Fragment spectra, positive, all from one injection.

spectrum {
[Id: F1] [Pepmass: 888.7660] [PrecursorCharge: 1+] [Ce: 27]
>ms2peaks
81.0695(163) (C6H9+)
83.0852(57) (C6H11+)
93.0695(58) (C7H9+)
95.0851(222) (C7H11+)
97.1008(51) (C7H13+)
99.0800(63) (C6H11O+)
107.0850(58) (C8H11+)
109.1007(149) (C8H13+)
121.1005(77) (C9H13+)
123.1162(99) (C9H15+)
133.1005(52) (C10H13+)
135.1161(97) (C10H15+)
137.1318(65) (C10H17+)
147.1160(85) (C11H15+)
149.1317(70) (C11H17+)
161.1315(56) (C12H17+)
163.1471(81) (C12H19+)
165.1264(47) (C11H17O+)
173.1314(37)
179.1420(41) (C12H19O+)
239.2355(60) (C16H31O+)
243.2093(99) (C18H27+)
261.2196(174) (C18H29O+)
263.2353(81) (C18H31O+)
277.2144(60) (C18H29O2+)
279.2301(231) (C18H31O2+)
313.2717(70) (C19H37O3+)
337.2714(48) (C21H37O3+)
573.4846(81) (C37H65O4+)
575.5001(999) (C37H67O4+)
577.5158(67) (C37H69O4+)
589.4792(61) (C37H65O5+)
591.4948(498) (C37H67O5+)
597.4841(67)
601.5153(42) (C39H69O4+)
615.4948(576) (C39H67O5+)
}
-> Ion formula probably C55H102NO7+. Retention time: 13.8 min.

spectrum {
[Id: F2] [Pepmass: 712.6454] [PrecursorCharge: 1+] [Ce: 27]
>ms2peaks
81.0695(45) (C6H9+)
83.0851(41) (C6H11+)
85.1008(38)
95.0851(131) (C7H11+)
97.1007(36)
109.1006(119) (C8H13+)
111.1163(23)
123.1161(52) (C9H15+)
127.1109(12)
137.1317(26)
155.1422(21)
165.1628(14)
183.1731(145) (C12H23O+)
211.2042(76) (C14H27O+)
239.2353(40) (C16H31O+)
411.3442(98) (C25H47O4+)
439.3752(586) (C27H51O4+)
453.3914(10)
467.4063(802) (C29H55O4+)
495.4375(999) (C31H59O4+)
523.4689(111) (C33H63O4+)
551.4999(52) (C35H67O4+)
}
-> Lipid: TG 40:0 (C43H82O6, [M+NH4]+). Retention time: 13.9 min.

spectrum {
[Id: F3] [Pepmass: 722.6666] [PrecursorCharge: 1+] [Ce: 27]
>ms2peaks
81.0693(57) (C6H9+)
83.0850(43) (C6H11+)
85.1006(35)
95.0851(103) (C7H11+)
97.1005(45) (C7H13+)
107.0849(19)
109.1007(73) (C8H13+)
111.1161(32)
119.0846(18)
121.1005(34)
123.1160(43) (C9H15+)
133.1004(19)
137.1316(20)
149.1316(21)
161.1316(37)
163.1470(29)
175.1471(30)
245.2245(45) (C18H29+)
263.2349(63) (C18H31O+)
316.3753(15)
319.2600(18)
337.2714(821) (C21H37O3+)
369.3716(19)
373.9782(15)
406.4478(16)
425.3484(18)
425.3962(999) (C27H53O3+)
629.5071(13)
687.5560(25)
687.6241(623) (C45H83O4+ loss of H2O + NH3)
}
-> Level 3: DG 18:2_24:0 | C45H84O5 | [M+NH4]+. Retention time: 14.0 min.

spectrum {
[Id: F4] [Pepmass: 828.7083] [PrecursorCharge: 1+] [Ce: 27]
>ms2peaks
79.0538(35)
81.0695(147) (C6H9+)
83.0851(37)
89.0591(50)
93.0695(65) (C7H9+)
95.0852(196) (C7H11+)
97.1007(80) (C7H13+)
107.0850(75) (C8H11+)
109.1007(113) (C8H13+)
111.1164(37)
119.0849(37)
121.1003(165) (C9H13+)
123.1160(112) (C9H15+)
133.0855(40)
133.1004(65) (C10H13+)
135.1162(157) (C10H15+)
149.1314(57) (C11H17+)
161.1315(41) (C12H17+)
163.1469(50) (C12H19+)
177.1626(39)
184.0722(999)
205.1940(74) (C15H25+)
245.2242(45) (C18H29+)
261.2194(49) (C18H29O+)
263.2348(95) (C18H31O+)
309.2404(118) (C19H33O3+)
319.2608(45) (C21H35O2+)
337.2714(218) (C21H37O3+)
531.4375(685) (C34H59O4+)
533.4536(158) (C34H61O4+)
557.4517(42) (C36H61O4+)
559.4680(185) (C36H63O4+)
571.4683(472) (C37H63O4+)
573.4840(148) (C37H65O4+)
597.4840(139) (C39H65O4+)
599.4988(271) (C39H67O4+)
}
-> Level 3: TG 49:5 | C52H90O6 | [M+NH4]+. Retention time: 14.0 min.

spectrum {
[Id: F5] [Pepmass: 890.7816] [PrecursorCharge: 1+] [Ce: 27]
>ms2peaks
81.0696(225) (C6H9+)
83.0852(119) (C6H11+)
93.0695(64) (C7H9+)
95.0851(338) (C7H11+)
97.1008(125) (C7H13+)
99.0800(67) (C6H11O+)
109.1007(238) (C8H13+)
121.1006(135) (C9H13+)
123.1162(138) (C9H15+)
135.1162(127) (C10H15+)
137.1318(85) (C10H17+)
147.1160(102) (C11H15+)
149.1317(96) (C11H17+)
161.1316(66) (C12H17+)
163.1472(101) (C12H19+)
165.1265(66) (C11H17O+)
239.2355(101) (C16H31O+)
243.2093(98) (C18H27+)
245.2249(110) (C18H29+)
261.2197(176) (C18H29O+)
263.2354(144) (C18H31O+)
265.2510(86) (C18H33O+)
279.2302(213) (C18H31O2+)
313.2717(167) (C19H37O3+)
337.2717(116) (C21H37O3+)
451.3756(76) (C28H51O4+)
467.3702(92) (C28H51O5+)
475.3755(69) (C30H51O4+)
491.3703(83) (C30H51O5+)
573.4849(73) (C37H65O4+)
575.5003(975) (C37H67O4+)
577.5157(999) (C37H69O4+)
591.4951(448) (C37H67O5+)
593.5106(321) (C37H69O5+)
599.5001(280)
617.5105(860) (C39H69O5+)
}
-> Ion formula probably C55H104NO7+. Retention time: 14.0 min.

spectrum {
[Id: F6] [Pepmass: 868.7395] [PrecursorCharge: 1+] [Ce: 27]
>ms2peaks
81.0696(157) (C6H9+)
83.0852(33)
91.0539(21)
93.0695(52) (C7H9+)
95.0852(156) (C7H11+)
97.1008(27)
99.0800(25)
105.0695(23)
107.0851(43) (C8H11+)
109.1007(90) (C8H13+)
119.0850(32)
121.1006(81) (C9H13+)
123.1162(90) (C9H15+)
133.1006(54) (C10H13+)
135.1162(69) (C10H15+)
137.1318(42) (C10H17+)
147.1161(45) (C11H15+)
149.1317(48) (C11H17+)
151.1474(23)
161.1317(50) (C12H17+)
163.1473(38)
175.1472(41) (C13H19+)
184.0723(42)
189.1627(18)
217.1939(50) (C16H25+)
235.2043(47) (C16H27O+)
245.2250(42) (C18H29+)
261.2198(27)
263.2354(102) (C18H31O+)
309.2407(18)
319.2613(25)
337.2718(101) (C21H37O3+)
571.4691(999) (C37H63O4+)
573.4849(67) (C37H65O4+)
597.4849(60) (C39H65O4+)
599.5002(583) (C39H67O4+)
}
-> Lipid: TG 52:6 (C55H94O6, [M+NH4]+). Sum composition; the individual chains are not resolved. Retention time: 14.1 min.

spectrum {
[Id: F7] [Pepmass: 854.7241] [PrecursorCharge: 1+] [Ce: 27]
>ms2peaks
81.0695(148) (C6H9+)
83.0849(29)
91.0537(22)
93.0694(55) (C7H9+)
95.0850(185) (C7H11+)
97.1004(33)
107.0849(58) (C8H11+)
109.1006(118) (C8H13+)
119.0845(41) (C9H11+)
121.1005(113) (C9H13+)
123.1161(78) (C9H15+)
131.0846(20)
133.1004(44) (C10H13+)
135.1161(76) (C10H15+)
137.1313(38)
147.1161(48) (C11H15+)
149.1317(62) (C11H17+)
161.1317(44) (C12H17+)
163.1470(36)
175.1467(50) (C13H19+)
184.0717(36)
203.1778(21)
205.1934(37)
245.2243(38)
261.2193(46) (C18H29O+)
263.2353(118) (C18H31O+)
319.2598(28)
335.2565(61) (C21H35O3+)
337.2714(203) (C21H37O3+)
483.4172(43) (C33H55O2+)
538.4865(26)
539.4906(27)
557.4527(544) (C36H61O4+)
559.4690(88) (C36H63O4+)
597.4845(190) (C39H65O4+)
599.4996(999) (C39H67O4+)
}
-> [M+NH4]+ of TG 51:6, C54H92O6 (rule-based lipid annotation). Only the total of carbons and double bonds is known. Retention time: 14.1 min.

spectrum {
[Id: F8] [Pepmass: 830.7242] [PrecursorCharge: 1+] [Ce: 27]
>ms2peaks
81.0695(85) (C6H9+)
83.0852(27)
85.1008(15)
93.0695(26)
95.0851(111) (C7H11+)
97.1007(37)
107.0850(20)
109.1007(76) (C8H13+)
119.0848(13)
121.1006(41) (C9H13+)
123.1162(69) (C9H15+)
133.1005(24)
135.1161(29)
137.1318(28)
147.1160(18)
149.1316(29)
151.1473(14)
161.1315(24)
163.1472(26)
175.1471(25)
184.0723(36)
189.1626(12)
197.1887(46) (C13H25O+)
245.2249(36)
263.2353(92) (C18H31O+)
271.2250(29)
319.2611(23)
337.2719(25)
531.4379(13)
533.4532(999) (C34H61O4+)
535.4683(19)
547.4688(24)
561.4843(18)
571.4685(15)
585.4847(22)
599.4998(462) (C39H67O4+)
}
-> [M+NH4]+ of TG 49:4, C52H92O6 (rule-based lipid annotation). Retention time: 14.1 min.

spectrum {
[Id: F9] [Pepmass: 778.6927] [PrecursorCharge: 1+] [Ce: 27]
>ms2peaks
81.0695(128) (C6H9+)
83.0852(79) (C6H11+)
85.1008(57) (C6H13+)
95.0851(241) (C7H11+)
97.1007(71) (C7H13+)
109.1007(163) (C8H13+)
111.1164(36)
121.1005(74) (C9H13+)
123.1161(114) (C9H15+)
135.1161(66) (C10H15+)
137.1318(47) (C10H17+)
149.1317(39)
169.1577(47) (C11H21O+)
183.1733(39)
184.0723(34)
211.2041(36)
239.2354(35)
245.2245(43) (C18H29+)
257.2091(33)
263.2351(108) (C18H31O+)
285.2402(53) (C17H33O3+)
299.2562(47) (C18H35O3+)
311.2557(37)
479.4063(78) (C30H55O4+)
481.4221(999) (C30H57O4+)
493.4220(48) (C31H57O4+)
505.4219(421) (C32H57O4+)
507.4375(314) (C32H59O4+)
509.4534(35)
519.4376(337) (C33H59O4+)
521.4531(198) (C33H61O4+)
533.4532(346) (C34H61O4+)
535.4688(136) (C34H63O4+)
547.4687(325) (C35H63O4+)
561.4844(319) (C36H65O4+)
575.4998(404) (C37H67O4+)
}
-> [M+NH4]+ of TG 45:2, C48H88O6 (rule-based lipid annotation). Retention time: 14.1 min.

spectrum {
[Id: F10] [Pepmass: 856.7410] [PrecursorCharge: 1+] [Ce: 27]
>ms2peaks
81.0695(149) (C6H9+)
83.0852(50) (C6H11+)
93.0694(64) (C7H9+)
95.0851(178) (C7H11+)
97.1007(43) (C7H13+)
107.0850(61) (C8H11+)
109.1006(131) (C8H13+)
119.0850(33)
121.1005(136) (C9H13+)
123.1162(105) (C9H15+)
133.1004(46) (C10H13+)
135.1161(104) (C10H15+)
137.1317(44) (C10H17+)
147.1160(45) (C11H15+)
149.1316(71) (C11H17+)
151.1473(24)
161.1315(47) (C12H17+)
163.1472(49) (C12H19+)
175.1471(39)
205.1938(69) (C15H25+)
223.2043(51) (C15H27O+)
245.2248(49) (C18H29+)
261.2197(58) (C18H29O+)
263.2353(136) (C18H31O+)
317.2453(23)
319.2611(38)
337.2715(298) (C21H37O3+)
559.4686(999) (C36H63O4+)
561.4844(196) (C36H65O4+)
571.4687(30)
573.4844(61) (C37H65O4+)
585.4849(49) (C38H65O4+)
587.5003(35)
597.4841(186) (C39H65O4+)
599.4998(773) (C39H67O4+)
601.5141(34)
}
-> [M+NH4]+ of TG 51:5, C54H94O6 (rule-based lipid annotation). Retention time: 14.2 min.

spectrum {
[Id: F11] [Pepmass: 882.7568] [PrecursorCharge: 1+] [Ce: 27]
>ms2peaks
81.0695(133) (C6H9+)
83.0852(32)
91.0538(19)
93.0695(52) (C7H9+)
95.0851(152) (C7H11+)
97.1007(29)
105.0694(19)
107.0850(42) (C8H11+)
109.1007(101) (C8H13+)
119.0849(29)
121.1006(70) (C9H13+)
123.1162(71) (C9H15+)
133.1005(46) (C10H13+)
135.1161(59) (C10H15+)
137.1317(35)
147.1160(40)
149.1316(54) (C11H17+)
151.1473(19)
161.1316(46) (C12H17+)
163.1472(38)
175.1471(39)
189.1626(19)
231.2093(29)
245.2248(40) (C18H29+)
249.2198(40) (C17H29O+)
261.2196(22)
263.2352(96) (C18H31O+)
319.2611(26)
323.2561(22)
337.2716(60) (C21H37O3+)
583.4695(16)
585.4843(999) (C38H65O4+)
587.5001(45) (C38H67O4+)
597.4845(41) (C39H65O4+)
599.4998(523) (C39H67O4+)
865.7222(21)
}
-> triacylglycerol; TG 53:6; C56H96O6; [M+NH4]+. Retention time: 14.2 min.

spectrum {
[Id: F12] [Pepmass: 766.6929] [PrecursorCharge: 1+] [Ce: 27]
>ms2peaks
81.0695(119) (C6H9+)
83.0851(85) (C6H11+)
85.1008(61) (C6H13+)
95.0851(205) (C7H11+)
97.1007(93) (C7H13+)
109.1006(145) (C8H13+)
111.1164(51) (C8H15+)
121.1005(72) (C9H13+)
123.1162(91) (C9H15+)
135.1160(63) (C10H15+)
137.1317(51) (C10H17+)
149.1317(35)
151.1473(22)
155.1421(40) (C10H19O+)
183.1732(82) (C12H23O+)
211.2043(94) (C14H27O+)
219.2095(22)
237.2198(47) (C16H29O+)
239.2353(51) (C16H31O+)
247.2408(24)
257.2094(28)
265.2509(75) (C18H33O+)
285.2405(71) (C17H33O3+)
299.2560(24)
313.2717(41) (C19H37O3+)
467.4064(753) (C29H55O4+)
481.4229(28)
493.4219(688) (C31H57O4+)
495.4376(584) (C31H59O4+)
507.4371(109) (C32H59O4+)
509.4529(86) (C32H61O4+)
521.4531(999) (C33H61O4+)
523.4689(212) (C33H63O4+)
535.4684(73) (C34H63O4+)
549.4842(703) (C35H65O4+)
577.5152(289) (C37H69O4+)
}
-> triacylglycerol; TG 44:1; C47H88O6; [M+NH4]+. Sum composition; the individual chains are not resolved. Retention time: 14.3 min.

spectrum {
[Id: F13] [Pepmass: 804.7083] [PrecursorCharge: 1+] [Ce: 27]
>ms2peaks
81.0695(121) (C6H9+)
83.0852(53) (C6H11+)
93.0695(37)
95.0851(170) (C7H11+)
97.1007(58) (C7H13+)
107.0851(39)
109.1007(128) (C8H13+)
111.1164(39)
121.1006(116) (C9H13+)
123.1162(103) (C9H15+)
135.1161(97) (C10H15+)
137.1318(49) (C10H17+)
149.1316(60) (C11H17+)
184.0722(136)
205.1938(107) (C15H25+)
211.2045(61) (C14H27O+)
223.2043(41) (C15H27O+)
245.2250(43) (C18H29+)
263.2352(84) (C18H31O+)
285.2405(267) (C17H33O3+)
311.2559(41) (C19H35O3+)
337.2715(189) (C21H37O3+)
505.4221(151) (C32H57O4+)
507.4377(599) (C32H59O4+)
509.4527(49) (C32H61O4+)
519.4368(37)
531.4374(91) (C34H59O4+)
533.4532(152) (C34H61O4+)
545.4533(83) (C35H61O4+)
547.4688(999) (C35H63O4+)
549.4857(43) (C35H65O4+)
559.4686(245) (C36H63O4+)
561.4845(153) (C36H65O4+)
573.4842(70) (C37H65O4+)
575.5000(98) (C37H67O4+)
601.5152(116) (C39H69O4+)
}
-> [M+NH4]+ of TG 47:3, C50H90O6 (rule-based lipid annotation). Retention time: 14.3 min.

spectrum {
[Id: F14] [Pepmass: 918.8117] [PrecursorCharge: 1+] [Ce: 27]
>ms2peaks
81.0695(115) (C6H9+)
83.0852(78) (C6H11+)
93.0695(39)
95.0851(173) (C7H11+)
97.1008(100) (C7H13+)
107.0851(35)
109.1007(137) (C8H13+)
111.1163(57) (C8H15+)
121.1005(108) (C9H13+)
123.1162(77) (C9H15+)
133.1005(30)
135.1161(99) (C10H15+)
137.1318(39)
147.1160(40) (C11H15+)
149.1316(51) (C11H17+)
151.1473(31)
161.1316(38)
163.1472(43) (C12H19+)
175.1470(31)
245.2249(91) (C18H29+)
247.2404(46) (C18H31+)
263.2354(110) (C18H31O+)
265.2509(146) (C18H33O+)
299.2562(36)
337.2715(77) (C21H37O3+)
339.2873(160) (C21H39O3+)
341.3029(32)
477.3908(122) (C30H53O4+)
493.3858(139) (C30H53O5+)
599.4998(67)
601.5155(395) (C39H69O4+)
603.5310(999) (C39H71O4+)
605.5448(83) (C39H73O4+)
617.5101(175) (C39H69O5+)
619.5257(639) (C39H71O5+)
621.5409(89) (C39H73O5+)
}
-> Ion C57H108NO7+, likely [M+NH4]+ of C57H104O7; structure open. Class: Glycerolipids. Confidence 0.97. Retention time: 14.3 min.

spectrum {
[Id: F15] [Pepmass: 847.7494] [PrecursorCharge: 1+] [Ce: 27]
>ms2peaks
81.0695(150) (C6H9+)
82.0729(47)
83.0852(40)
93.0694(45) (C7H9+)
95.0851(188) (C7H11+)
96.0885(86)
97.1007(50) (C7H13+)
107.0850(29)
109.1007(123) (C8H13+)
110.1040(45)
121.1005(55) (C9H13+)
122.1040(28)
123.1162(86) (C9H15+)
124.1195(39)
133.1004(36)
135.1161(36)
137.1318(42) (C10H17+)
149.1316(33)
161.1316(33)
211.2043(50) (C14H27O+)
212.2076(53)
246.2282(38)
263.2356(73) (C18H31O+)
264.2386(89)
265.2413(38)
547.4681(135)
548.4722(582)
549.4753(999)
550.4783(751) (C34H64NO4+)
574.4816(31)
577.5065(34)
578.5093(30)
599.4994(36)
600.5032(177)
601.5064(440) (C34H69N2O6+)
602.5095(425) (C38H68NO4+)
}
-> The ion is C52H99N2O6+. Another ion of the same compound would help confirm this. Confidence 0.94. Retention time: 14.3 min.

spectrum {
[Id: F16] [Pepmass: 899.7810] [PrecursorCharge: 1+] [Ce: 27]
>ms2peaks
81.0696(145) (C6H9+)
82.0729(48)
83.0852(34)
93.0695(51) (C7H9+)
95.0852(176) (C7H11+)
96.0885(60)
97.1008(29)
107.0851(43) (C8H11+)
109.1007(101) (C8H13+)
110.1041(41)
121.1006(64) (C9H13+)
122.1039(32)
123.1162(72) (C9H15+)
124.1196(33)
133.1005(37)
135.1162(47) (C10H15+)
137.1318(35)
147.1161(31)
149.1317(39)
161.1317(36)
162.1350(26)
163.1472(35)
164.1506(26)
175.1472(32)
245.2253(37)
246.2284(38)
263.2358(80) (C18H31O+)
264.2388(95)
265.2418(40)
337.2722(30)
338.2753(47)
339.2777(27)
599.4999(104)
600.5038(519)
601.5069(999) (C34H69N2O6+)
602.5100(792) (C38H68NO4+)
}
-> The ion is C56H103N2O6+. Another ion of the same compound would help confirm this. Confidence 0.97. Retention time: 14.3 min.

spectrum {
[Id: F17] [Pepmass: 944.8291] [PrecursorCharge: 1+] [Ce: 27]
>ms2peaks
81.0696(285) (C6H9+)
83.0852(161) (C6H11+)
93.0695(110) (C7H9+)
95.0851(359) (C7H11+)
97.1008(168) (C7H13+)
107.0851(102) (C8H11+)
109.1007(264) (C8H13+)
111.1164(84) (C8H15+)
121.1006(192) (C9H13+)
123.1162(144) (C9H15+)
135.1162(199) (C10H15+)
147.1159(149) (C11H15+)
149.1318(147) (C11H17+)
179.1421(107) (C12H19O+)
243.2092(95) (C18H27+)
261.2197(163) (C18H29O+)
263.2356(122) (C18H31O+)
265.2511(120) (C18H33O+)
277.2147(118) (C18H29O2+)
279.2301(261) (C18H31O2+)
293.2821(86) (C20H37O+)
337.2712(83) (C21H37O3+)
339.2872(83) (C21H39O3+)
367.3186(86) (C23H43O3+)
599.5001(188) (C39H67O4+)
601.5155(269) (C39H69O4+)
603.5314(98) (C39H71O4+)
615.4943(277) (C39H67O5+)
617.5106(665) (C39H69O5+)
627.5319(113) (C41H71O4+)
629.5468(585) (C41H73O4+)
631.5624(999) (C41H75O4+)
633.5774(90) (C41H77O4+)
645.5413(511) (C41H73O5+)
647.5573(397) (C41H75O5+)
876.7089(139)
}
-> Ion formula probably C59H110NO7+. Retention time: 14.4 min.

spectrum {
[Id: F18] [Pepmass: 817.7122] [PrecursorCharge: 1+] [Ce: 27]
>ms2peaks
81.0693(45) (C6H9+)
83.0849(20)
86.0960(28)
95.0852(53) (C7H11+)
97.1005(16)
109.1005(35)
121.1004(30)
123.1161(26)
124.9994(15)
135.1160(13)
137.1317(18)
148.8303(18)
148.8412(20)
148.8528(16)
161.1319(15)
184.0722(999) (C5H15NO4P+)
185.0758(130)
257.2091(19)
263.2352(17)
337.2725(25)
519.4381(153)
520.4412(214)
521.4543(40)
522.4597(13)
545.4525(18)
547.4716(27)
548.4737(30)
572.4735(18)
573.4853(20)
574.4880(16)
576.5054(30)
578.5210(17)
599.5000(34)
600.5037(104)
601.5163(16)
800.5259(14)
}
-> Fragments are those of a sphingomyelin. Mass fits SM 42:0;O2, C47H97N2O6P, as [M+H]+. Retention time: 14.4 min.

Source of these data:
Source: Helicoverpa armigera
Instrument: Thermo Fusion Tribrid Orbitrap
Study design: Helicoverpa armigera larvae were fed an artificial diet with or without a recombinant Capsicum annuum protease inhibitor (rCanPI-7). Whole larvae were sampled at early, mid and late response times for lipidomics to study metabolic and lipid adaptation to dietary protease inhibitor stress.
Sample: time: mid response (12-24 h); method: positive mode; treatment: artificial diet with rCanPI-7 protease inhibitor; medium: artificial diet; material: whole larvae
Dataset: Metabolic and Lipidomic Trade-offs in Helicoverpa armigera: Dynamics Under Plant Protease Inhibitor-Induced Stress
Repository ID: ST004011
